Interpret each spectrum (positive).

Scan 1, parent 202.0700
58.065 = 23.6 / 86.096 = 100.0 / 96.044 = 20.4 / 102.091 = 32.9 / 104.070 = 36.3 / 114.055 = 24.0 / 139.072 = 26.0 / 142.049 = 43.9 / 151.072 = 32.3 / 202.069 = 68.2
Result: Main product ions: 142.049 C6H8NO3+, 104.070 C4H10NO2+, 86.096 C5H12N+. Tentative composition C8H12NO5+. Estimated probability 0.79. Retention 0.5 min.
Candidates for C8H13NO6 [M+H-H2O]+, with the chance of each: CC(=O)NC1C(=O)OC(CO)C(O)C1O (0.17); something else (0.83)

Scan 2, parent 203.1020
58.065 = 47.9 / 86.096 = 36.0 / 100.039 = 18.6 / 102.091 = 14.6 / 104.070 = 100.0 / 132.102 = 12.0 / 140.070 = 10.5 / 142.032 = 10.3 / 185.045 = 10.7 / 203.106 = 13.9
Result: Fragment formulas: 104.070 C4H10NO2+, 100.039 C4H6NO2+, 86.096 C5H12N+, 58.065 C3H8N+. Likely formula C8H14N2O4 ([M+H]+, ion C8H15N2O4+). Estimated probability 0.91. Retention 0.5 min.
Candidates for C8H14N2O4 [M+H]+, with the chance of each: 2-[(2-acetamidoacetyl)amino]butanoic acid, CCC(NC(=O)CNC(C)=O)C(=O)O (in silico) (0.08); 2-[(2-acetamidoacetyl)-ethylamino]acetic acid, CCN(CC(=O)O)C(=O)CNC(C)=O (0.04); something else (0.88)

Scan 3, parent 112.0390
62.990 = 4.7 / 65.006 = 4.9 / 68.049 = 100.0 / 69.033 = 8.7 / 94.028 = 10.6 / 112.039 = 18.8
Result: Likely formula C5H5NO2 ([M+H]+, ion C5H6NO2+). Estimated probability 0.99. Retention 0.5 min.
Candidates for C5H5NO2 [M+H]+, with the chance of each: OC(O)=C1C=CN=C1 (in silico) (0.07); Pyrrole-2-carboxylic acid, O=C(O)c1ccc[nH]1 (0.05); 6-methylidene-3H-1,3-oxazin-2-one, C=C1C=CNC(=O)O1 (0.03); 2H-oxazepin-7-one, O=C1C=CC=CNO1 (0.03); something else (0.82)

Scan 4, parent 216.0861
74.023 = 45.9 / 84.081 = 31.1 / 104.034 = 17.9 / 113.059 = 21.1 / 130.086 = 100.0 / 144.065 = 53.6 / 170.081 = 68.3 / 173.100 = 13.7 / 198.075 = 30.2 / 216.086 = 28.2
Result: Peaks explained: 170.081 C8H12NO3+, 144.065 C6H10NO3+, 130.086 C6H12NO2+. Likely formula C9H13NO5 ([M+H]+, ion C9H14NO5+). Estimated probability 0.77. Retention 0.8 min.

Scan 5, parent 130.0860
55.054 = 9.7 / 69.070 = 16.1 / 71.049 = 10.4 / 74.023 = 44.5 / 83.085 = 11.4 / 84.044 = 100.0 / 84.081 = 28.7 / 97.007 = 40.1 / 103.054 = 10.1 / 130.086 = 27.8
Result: Peaks explained: 84.081 C5H10N+, 84.044 C4H6NO+, 74.023 C2H4NO2+, 69.070 C5H9+. Composition C6H12NO2+; not identified further. Estimated probability 0.98. Retention 1.0 min.

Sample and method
Organism: Alternaria
Acquired on: Q Exactive
Study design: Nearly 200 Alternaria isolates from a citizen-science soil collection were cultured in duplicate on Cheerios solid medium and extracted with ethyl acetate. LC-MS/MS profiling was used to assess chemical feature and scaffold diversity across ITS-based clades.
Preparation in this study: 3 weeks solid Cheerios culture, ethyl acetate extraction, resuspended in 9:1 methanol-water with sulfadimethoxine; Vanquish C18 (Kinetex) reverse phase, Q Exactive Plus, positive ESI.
Material: fungal culture extract
Extract: ethyl acetate
Time: 3 weeks
Method: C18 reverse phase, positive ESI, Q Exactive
Project: Chemical and Genetic Fungal Diversity
MassIVE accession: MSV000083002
